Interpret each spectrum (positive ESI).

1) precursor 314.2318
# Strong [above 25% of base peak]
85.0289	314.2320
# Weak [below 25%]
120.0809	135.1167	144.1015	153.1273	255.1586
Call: CAR 10:1, C17H31NO4, [M+H]+; acylcarnitine by its class-specific fragments. Elutes at 285 s.
Peak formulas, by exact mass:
  314.2320 C17H32NO4+ (precursor)
  255.1586 C14H23O4+
  153.1273 C10H17O+
  135.1167 C10H15+
  85.0289 C4H5O2+

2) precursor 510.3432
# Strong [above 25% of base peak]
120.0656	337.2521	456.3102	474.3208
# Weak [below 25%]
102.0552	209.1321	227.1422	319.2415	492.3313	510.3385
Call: C28H47NO7, [M+H]+: Thr-CA or an isomer (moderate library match). CC(O)C(NC(=O)CCC(C)C1CCC2C3C(O)CC4CC(O)CCC4(C)C3CC(O)C12C)C(=O)O The spectrum does not separate it from Thr-bMCA (CC(O)C(NC(=O)CCC(C)C1CCC2C3C(O)C(O)C4CC(O)CCC4(C)C3CCC12C)C(=O)O). Elutes at 287 s.
Peak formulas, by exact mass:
  510.3385 C28H48NO7+ (precursor)
  474.3208 C28H44NO5+
  456.3102 C28H42NO4+
  227.1422 C16H19O+
  209.1321 C16H17+
  120.0656 C4H10NO3+
  102.0552 C4H8NO2+

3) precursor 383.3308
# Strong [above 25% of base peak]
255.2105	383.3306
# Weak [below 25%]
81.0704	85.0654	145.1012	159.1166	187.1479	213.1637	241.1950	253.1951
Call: Formula C27H42O, ion [M+H]+. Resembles zymosterone (CC(C)=CCCC(C)C1CCC2C3=C(CCC21C)C1(C)CCC(=O)CC1CC3) but not peak for peak; possibly an isomer. Class: Steroids and steroid derivatives. Elutes at 302 s.
Peak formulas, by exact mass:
  383.3306 C27H43O+ (precursor)
  255.2105 C19H27+
  253.1951 C19H25+
  241.1950 C18H25+
  213.1637 C16H21+
  187.1479 C14H19+
  159.1166 C12H15+
  145.1012 C11H13+
  81.0704 C6H9+

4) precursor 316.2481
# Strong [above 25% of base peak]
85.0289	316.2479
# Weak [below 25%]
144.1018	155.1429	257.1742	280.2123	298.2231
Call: Level 3: CAR 10:0 | C17H33NO4 | [M+H]+. The spectrum gives chain length, not branching or attachment site. Elutes at 306 s.
Peak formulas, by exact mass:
  316.2479 C17H34NO4+ (precursor)
  257.1742 C14H25O4+
  155.1429 C10H19O+
  85.0289 C4H5O2+

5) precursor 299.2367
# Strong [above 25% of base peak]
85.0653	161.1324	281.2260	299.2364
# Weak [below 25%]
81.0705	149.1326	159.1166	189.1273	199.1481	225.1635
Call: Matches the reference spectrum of pregnenolone. Formula C21H32O2, ion [M+H-H2O]+, structure CC(=O)C1CCC2C3CC=C4CC(O)CCC4(C)C3CCC12C. (Lipids and lipid-like molecules / Steroids and steroid derivatives). Elutes at 307 s.
Peak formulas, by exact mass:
  299.2364 C21H31O+ (precursor)
  281.2260 C21H29+
  225.1635 C17H21+
  199.1481 C15H19+
  189.1273 C13H17O+
  161.1324 C12H17+
  159.1166 C12H15+
  149.1326 C11H17+
  85.0653 C5H9O+
  81.0705 C6H9+

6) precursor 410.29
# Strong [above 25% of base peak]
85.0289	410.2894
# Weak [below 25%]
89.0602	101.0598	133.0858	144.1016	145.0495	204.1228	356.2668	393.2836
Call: Fragments are those of a acylcarnitine. Mass fits CAR 16:3;O, C23H39NO5, as [M+H]+. The places of the oxygens and of any double bond are not determined. Elutes at 328 s.
Peak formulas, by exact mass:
  410.2894 C23H40NO5+ (precursor)
  145.0495 C6H9O4+
  144.1016 C7H14NO2+
  101.0598 C5H9O2+
  85.0289 C4H5O2+

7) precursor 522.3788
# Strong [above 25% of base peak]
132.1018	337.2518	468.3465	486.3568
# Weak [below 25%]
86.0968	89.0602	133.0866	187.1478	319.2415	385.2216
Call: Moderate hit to Ile-CA, CCC(C)C(NC(=O)CCC(C)C1CCC2C3C(O)CC4CC(O)CCC4(C)C3CC(O)C12C)C(=O)O; C30H51NO6 as [M+H]+. The formula is firmer than the structure. Could also be Ile/Leu-gMCA (CCC(C)C(NC(=O)CCC(C)C1CCC2C3C(O)C(O)C4CC(O)CCC4(C)C3CCC12C)C(=O)O). Elutes at 333 s.
Peak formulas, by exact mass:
  486.3568 C30H48NO4+
  468.3465 C30H46NO3+
  132.1018 C6H14NO2+
  86.0968 C5H12N+

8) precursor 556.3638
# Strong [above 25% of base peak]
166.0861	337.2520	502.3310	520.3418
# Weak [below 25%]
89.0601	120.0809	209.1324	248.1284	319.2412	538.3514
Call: C33H49NO6, [M+H]+: Phe-CA or an isomer (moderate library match). c1cccc(CC(NC(=O)CCC(C)C2CCC3C4C(O)CC5CC(O)CCC5(C)C4CC(O)C23C)C(=O)O)c1. Elutes at 337 s.
Peak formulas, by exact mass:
  520.3418 C33H46NO4+
  502.3310 C33H44NO3+
  337.2520 C24H33O+
  319.2412 C24H31+
  248.1284 C14H18NO3+
  209.1324 C16H17+
  166.0861 C9H12NO2+
  120.0809 C8H10N+

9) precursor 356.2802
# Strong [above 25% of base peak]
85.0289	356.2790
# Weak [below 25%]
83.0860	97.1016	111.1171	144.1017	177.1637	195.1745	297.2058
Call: Level 3: CAR 13:1 | C20H37NO4 | [M+H]+. Elutes at 338 s.
Peak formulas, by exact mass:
  356.2790 C20H38NO4+ (precursor)
  297.2058 C17H29O4+
  195.1745 C13H23O+
  177.1637 C13H21+
  97.1016 C7H13+
  85.0289 C4H5O2+

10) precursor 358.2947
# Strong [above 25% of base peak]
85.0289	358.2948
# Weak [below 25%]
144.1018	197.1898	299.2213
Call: acylcarnitine; CAR 13:0; C20H39NO4; [M+H]+. Elutes at 351 s.
Peak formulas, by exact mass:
  358.2948 C20H40NO4+ (precursor)
  299.2213 C17H31O4+
  197.1898 C13H25O+
  85.0289 C4H5O2+

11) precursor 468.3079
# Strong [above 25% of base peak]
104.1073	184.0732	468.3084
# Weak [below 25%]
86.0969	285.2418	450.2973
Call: Lipid: LPC 14:0 (C22H46NO7P, [M+H]+). Branching and the place of the chain on the backbone are not determined. Elutes at 353 s.
Peak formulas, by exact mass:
  468.3084 C22H47NO7P+ (precursor)
  450.2973 C22H45NO6P+
  184.0732 C5H15NO4P+
  104.1073 C5H14NO+
  86.0969 C5H12N+

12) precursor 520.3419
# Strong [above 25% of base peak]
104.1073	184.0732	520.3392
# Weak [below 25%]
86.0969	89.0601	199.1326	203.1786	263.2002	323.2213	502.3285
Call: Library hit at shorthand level: LPC 18:2 | C26H50NO7P | [M+H]+. (lysophosphatidylcholine). Elutes at 377 s.
Peak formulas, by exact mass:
  520.3392 C26H51NO7P+ (precursor)
  502.3285 C26H49NO6P+
  184.0732 C5H15NO4P+
  104.1073 C5H14NO+
  86.0969 C5H12N+

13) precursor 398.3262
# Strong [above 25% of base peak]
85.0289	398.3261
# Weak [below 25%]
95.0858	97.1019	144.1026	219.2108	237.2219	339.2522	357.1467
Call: Fragments are those of a acylcarnitine. Mass fits CAR 16:1, C23H43NO4, as [M+H]+. Elutes at 387 s.
Peak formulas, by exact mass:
  398.3261 C23H44NO4+ (precursor)
  339.2522 C20H35O4+
  237.2219 C16H29O+
  85.0289 C4H5O2+

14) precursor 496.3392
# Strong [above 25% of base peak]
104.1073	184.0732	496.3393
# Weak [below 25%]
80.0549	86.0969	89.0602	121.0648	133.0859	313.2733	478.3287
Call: LPC 16:0, C24H50NO7P, [M+H]+; lysophosphatidylcholine by its class-specific fragments. Elutes at 402 s.
Peak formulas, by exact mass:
  496.3393 C24H51NO7P+ (precursor)
  478.3287 C24H49NO6P+
  184.0732 C5H15NO4P+
  104.1073 C5H14NO+
  86.0969 C5H12N+

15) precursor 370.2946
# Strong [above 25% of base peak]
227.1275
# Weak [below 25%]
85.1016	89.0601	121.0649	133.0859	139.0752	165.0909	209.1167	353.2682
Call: Tentative: MG 18:3 (C21H36O4, [M+NH4]+). Belongs to monoacylglycerol. Elutes at 433 s.
Peak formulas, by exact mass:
  227.1275 C12H19O4+
  165.0909 C10H13O2+
  139.0752 C8H11O2+
  121.0649 C8H9O+
  85.1016 C6H13+

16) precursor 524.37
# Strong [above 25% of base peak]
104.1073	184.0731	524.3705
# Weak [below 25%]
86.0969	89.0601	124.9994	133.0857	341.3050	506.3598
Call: Fragments are those of a lysophosphatidylcholine. Mass fits LPC 18:0, C26H54NO7P, as [M+H]+. Elutes at 435 s.
Peak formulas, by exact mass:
  524.3705 C26H55NO7P+ (precursor)
  506.3598 C26H53NO6P+
  184.0731 C5H15NO4P+
  104.1073 C5H14NO+
  86.0969 C5H12N+

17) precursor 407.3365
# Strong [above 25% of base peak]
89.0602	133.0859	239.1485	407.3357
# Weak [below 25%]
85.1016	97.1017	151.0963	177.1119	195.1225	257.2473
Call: Putatively Laureth-5 (C22H46O6, [M+H]+): CCCCCCCCCCCCOCCOCCOCCOCCOCCO Chain isomers are possible. (Organic oxygen compounds > Organooxygen compounds). Elutes at 444 s.
Peak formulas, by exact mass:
  407.3357 C22H47O6+ (precursor)
  239.1485 C10H23O6+
  195.1225 C8H19O5+
  151.0963 C6H15O4+
  97.1017 C7H13+
  85.1016 C6H13+

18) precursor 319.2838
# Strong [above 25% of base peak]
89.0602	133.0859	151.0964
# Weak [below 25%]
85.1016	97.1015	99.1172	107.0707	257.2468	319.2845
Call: Level 2: Triethylene Glycol Monododecyl Ether | C18H38O4 | [M+H]+ | CCCCCCCCCCCCOCCOCCOCCO The spectrum does not place double bonds or branches. Elutes at 448 s.
Peak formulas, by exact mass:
  319.2845 C18H39O4+ (precursor)
  151.0964 C6H15O4+
  107.0707 C4H11O3+
  99.1172 C7H15+
  97.1015 C7H13+
  85.1016 C6H13+

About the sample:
Sample origin: Homo sapiens
MS platform: Q Exactive
Method: Q Exactive
Material: feces
Project: AMG SeedGrant
MassIVE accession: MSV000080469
